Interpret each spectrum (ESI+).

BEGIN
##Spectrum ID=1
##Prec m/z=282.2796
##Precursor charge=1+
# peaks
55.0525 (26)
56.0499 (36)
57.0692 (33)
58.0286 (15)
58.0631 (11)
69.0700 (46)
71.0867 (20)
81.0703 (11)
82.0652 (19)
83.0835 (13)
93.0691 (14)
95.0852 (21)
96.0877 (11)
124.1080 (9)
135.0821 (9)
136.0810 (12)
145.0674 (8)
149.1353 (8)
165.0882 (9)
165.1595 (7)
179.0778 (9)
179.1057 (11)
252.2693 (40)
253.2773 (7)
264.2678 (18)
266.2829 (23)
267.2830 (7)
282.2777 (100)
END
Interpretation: Ion formula C18H36NO+; adduct and structure open. (p = 1.00). RT 14.6 min.
Fragment ions: 56.0499 = C3H6N+; 57.0692 = C4H9+; 58.0286 = C2H4NO+; 69.0700 = C5H9+; 81.0703 = C6H9+; 82.0652 = C5H8N+; 93.0691 = C7H9+; 95.0852 = C7H11+; 252.2693 = C17H34N+ (CH2O lost); 264.2678 = C18H34N+ (H2O lost); 282.2777 = C18H36NO+ precursor

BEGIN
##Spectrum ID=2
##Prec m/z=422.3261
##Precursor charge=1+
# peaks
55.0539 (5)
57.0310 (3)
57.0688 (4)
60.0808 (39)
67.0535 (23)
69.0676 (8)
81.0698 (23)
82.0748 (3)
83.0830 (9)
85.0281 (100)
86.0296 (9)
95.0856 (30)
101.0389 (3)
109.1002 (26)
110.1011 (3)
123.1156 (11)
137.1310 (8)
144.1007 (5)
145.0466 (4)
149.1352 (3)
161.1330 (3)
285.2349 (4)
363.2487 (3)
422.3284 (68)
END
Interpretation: Ion formula C25H44NO4+; adduct and structure open. Likely class: Fatty Acyls. (p = 1.00). RT 14.6 min.
Fragment ions: 55.0539 = C4H7+; 60.0808 = C3H10N+; 67.0535 = C5H7+; 81.0698 = C6H9+; 85.0281 = C4H5O2+; 95.0856 = C7H11+; 109.1002 = C8H13+; 123.1156 = C9H15+; 144.1007 = C7H14NO2+; 422.3284 = C25H44NO4+ precursor

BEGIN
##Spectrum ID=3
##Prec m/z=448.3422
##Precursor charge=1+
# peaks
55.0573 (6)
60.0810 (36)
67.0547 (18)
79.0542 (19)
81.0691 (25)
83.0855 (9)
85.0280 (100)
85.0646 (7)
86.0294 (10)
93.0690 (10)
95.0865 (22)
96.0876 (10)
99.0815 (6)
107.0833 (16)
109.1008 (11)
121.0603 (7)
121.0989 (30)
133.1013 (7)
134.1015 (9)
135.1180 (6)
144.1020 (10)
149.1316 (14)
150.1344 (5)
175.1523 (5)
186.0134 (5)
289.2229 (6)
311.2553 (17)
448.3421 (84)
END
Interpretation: Ion formula C27H46NO4+; adduct and structure open. (p = 1.00). RT 14.8 min.
Fragment ions: 60.0810 = C3H10N+; 67.0547 = C5H7+; 79.0542 = C6H7+; 81.0691 = C6H9+; 83.0855 = C6H11+; 85.0280 = C4H5O2+; 85.0646 = C5H9O+; 93.0690 = C7H9+; 109.1008 = C8H13+; 133.1013 = C10H13+; 144.1020 = C7H14NO2+; 149.1316 = C11H17+; 448.3421 = C27H46NO4+ precursor

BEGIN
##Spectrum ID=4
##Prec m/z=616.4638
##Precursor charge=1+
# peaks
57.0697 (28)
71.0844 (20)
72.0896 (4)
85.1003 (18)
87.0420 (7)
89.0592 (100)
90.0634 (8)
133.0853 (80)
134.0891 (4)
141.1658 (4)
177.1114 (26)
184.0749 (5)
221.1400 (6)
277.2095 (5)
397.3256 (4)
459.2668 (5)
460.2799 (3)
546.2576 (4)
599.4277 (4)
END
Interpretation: Ion C30H66NO11+, likely [M+NH4]+ of C30H62O11; structure open. (p = 0.96). RT 15.1 min.
Fragment ions: 57.0697 = C4H9+; 71.0844 = C5H11+; 85.1003 = C6H13+; 89.0592 = C4H9O2+; 133.0853 = C6H13O3+; 177.1114 = C8H17O4+; 184.0749 = C12H10NO+
Ranked candidates for C30H62O11 [M+NH4]+: 0.46 CCCCCCCCCCOCCOCCOCCOCCOCCOCCOCCOCCOCCOCCO; 0.54 other

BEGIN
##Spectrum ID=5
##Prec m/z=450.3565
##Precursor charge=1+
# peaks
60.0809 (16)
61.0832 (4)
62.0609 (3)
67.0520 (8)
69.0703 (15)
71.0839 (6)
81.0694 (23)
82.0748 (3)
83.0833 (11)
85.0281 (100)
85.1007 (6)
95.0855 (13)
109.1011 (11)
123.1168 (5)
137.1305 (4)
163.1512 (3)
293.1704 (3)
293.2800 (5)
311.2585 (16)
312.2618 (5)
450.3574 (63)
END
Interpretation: Level 3: related to CAR 20:4, with +H2 (+2.0157 Da). So [M+H]+ of C27H47NO4. The link is tentative. RT 15.2 min.
Fragment ions: 60.0809 = C3H10N+; 69.0703 = C5H9+; 81.0694 = C6H9+; 85.0281 = C4H5O2+; 85.1007 = C6H13+; 95.0855 = C7H11+; 109.1011 = C8H13+; 123.1168 = C9H15+; 450.3574 = C27H48NO4+ precursor

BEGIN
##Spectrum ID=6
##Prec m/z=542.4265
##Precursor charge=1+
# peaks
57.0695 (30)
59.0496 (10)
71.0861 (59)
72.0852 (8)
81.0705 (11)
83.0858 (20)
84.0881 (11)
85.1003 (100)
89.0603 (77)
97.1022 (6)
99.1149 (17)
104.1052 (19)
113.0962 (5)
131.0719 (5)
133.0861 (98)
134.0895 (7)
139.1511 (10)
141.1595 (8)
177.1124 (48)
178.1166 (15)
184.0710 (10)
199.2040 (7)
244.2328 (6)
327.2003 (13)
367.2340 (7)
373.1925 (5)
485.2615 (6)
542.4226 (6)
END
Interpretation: Ion formula C27H60NO9+; adduct and structure open. Likely class: Organooxygen compounds. (p = 0.99). RT 15.3 min.
Fragment ions: 57.0695 = C4H9+; 59.0496 = C3H7O+; 71.0861 = C5H11+; 81.0705 = C6H9+; 83.0858 = C6H11+; 85.1003 = C6H13+; 89.0603 = C4H9O2+; 113.0962 = C7H13O+; 133.0861 = C6H13O3+; 177.1124 = C8H17O4+; 199.2040 = C13H27O+; 327.2003 = C14H31O8+; 542.4226 = C27H60NO9+ precursor

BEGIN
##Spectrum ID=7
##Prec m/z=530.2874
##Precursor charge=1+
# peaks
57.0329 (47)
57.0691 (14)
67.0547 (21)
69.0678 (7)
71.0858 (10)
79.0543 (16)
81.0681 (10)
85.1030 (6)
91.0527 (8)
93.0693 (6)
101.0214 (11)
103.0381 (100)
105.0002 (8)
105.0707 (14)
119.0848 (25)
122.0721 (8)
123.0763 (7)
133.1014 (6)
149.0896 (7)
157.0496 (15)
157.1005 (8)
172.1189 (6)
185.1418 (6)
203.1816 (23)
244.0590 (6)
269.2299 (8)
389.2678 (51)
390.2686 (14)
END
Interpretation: Ion formula C26H45NO8P+; adduct and structure open. (p = 0.92). RT 15.3 min.
Fragment ions: 57.0329 = C3H5O+; 57.0691 = C4H9+; 67.0547 = C5H7+; 71.0858 = C5H11+; 79.0543 = C6H7+; 93.0693 = C7H9+; 103.0381 = C4H7O3+; 105.0707 = C8H9+; 119.0848 = C9H11+; 133.1014 = C10H13+; 157.0496 = C7H9O4+; 157.1005 = C12H13+; 389.2678 = C24H37O4+

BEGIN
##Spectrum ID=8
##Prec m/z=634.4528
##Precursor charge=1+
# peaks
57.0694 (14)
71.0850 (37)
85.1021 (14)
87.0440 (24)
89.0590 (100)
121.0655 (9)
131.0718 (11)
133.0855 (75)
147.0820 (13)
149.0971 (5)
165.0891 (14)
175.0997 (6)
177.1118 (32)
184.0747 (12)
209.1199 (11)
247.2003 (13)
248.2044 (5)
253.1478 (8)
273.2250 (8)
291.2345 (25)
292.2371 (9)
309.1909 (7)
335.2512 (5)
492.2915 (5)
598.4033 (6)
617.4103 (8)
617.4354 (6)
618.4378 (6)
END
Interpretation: [M+NH4]+ of C33H60O10. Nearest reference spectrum Nonoxynol-9, CCCCCCCCCc1ccc(OCCOCCOCCOCCOCCOCCOCCOCCOCCO)cc1; the fit is partial, so an isomer is as likely. RT 15.5 min.
Fragment ions: 57.0694 = C4H9+; 71.0850 = C5H11+; 87.0440 = C4H7O2+; 89.0590 = C4H9O2+; 121.0655 = C8H9O+; 131.0718 = C9H9N+•; 133.0855 = C6H13O3+; 177.1118 = C8H17O4+; 209.1199 = C15H15N+•

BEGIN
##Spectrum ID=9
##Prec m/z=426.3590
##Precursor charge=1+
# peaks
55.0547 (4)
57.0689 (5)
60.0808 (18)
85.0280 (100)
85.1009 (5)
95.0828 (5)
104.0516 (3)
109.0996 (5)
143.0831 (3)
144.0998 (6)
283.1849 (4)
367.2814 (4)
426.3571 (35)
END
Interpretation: Fragments are those of a acylcarnitine. Mass fits CAR 18:1, C25H47NO4, as [M+H]+. RT 16.1 min.
Fragment ions: 57.0689 = C4H9+; 60.0808 = C3H10N+; 85.0280 = C4H5O2+; 85.1009 = C6H13+; 426.3571 = C25H48NO4+ precursor

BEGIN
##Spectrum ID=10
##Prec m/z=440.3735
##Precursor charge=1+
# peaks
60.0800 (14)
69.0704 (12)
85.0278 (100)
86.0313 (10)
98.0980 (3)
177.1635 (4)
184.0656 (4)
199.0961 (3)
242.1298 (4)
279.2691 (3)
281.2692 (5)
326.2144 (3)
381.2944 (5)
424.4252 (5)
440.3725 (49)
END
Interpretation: Ion formula C26H50NO4+; adduct and structure open. (p = 1.00). RT 16.2 min.
Fragment ions: 60.0800 = C3H10N+; 69.0704 = C5H9+; 85.0278 = C4H5O2+; 177.1635 = C13H21+; 440.3725 = C26H50NO4+ precursor

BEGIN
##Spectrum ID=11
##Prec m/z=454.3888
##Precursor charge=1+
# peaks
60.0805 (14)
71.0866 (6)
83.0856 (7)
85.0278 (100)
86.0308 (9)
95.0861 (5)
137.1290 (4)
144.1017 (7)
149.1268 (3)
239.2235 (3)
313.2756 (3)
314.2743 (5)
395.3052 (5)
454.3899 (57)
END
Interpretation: Ion formula C27H52NO4+; adduct and structure open. (p = 1.00). RT 16.8 min.
Fragment ions: 60.0805 = C3H10N+; 83.0856 = C6H11+; 85.0278 = C4H5O2+; 95.0861 = C7H11+; 144.1017 = C7H14NO2+; 454.3899 = C27H52NO4+ precursor

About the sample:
Organism or sample type: Homo sapiens
Mass spectrometer: 6545 Q-TOF LC/MS
Preparation in this study: 5 million A549 cells extracted with cold methanol/water, lyophilized, redissolved in acetonitrile/water; Agilent 1290 UHPLC with Poroshell 120 SB-C18 column, Agilent 6545 Q-TOF.
Sample metadata: strain: A549; material: lung cancer cell lysate
Study: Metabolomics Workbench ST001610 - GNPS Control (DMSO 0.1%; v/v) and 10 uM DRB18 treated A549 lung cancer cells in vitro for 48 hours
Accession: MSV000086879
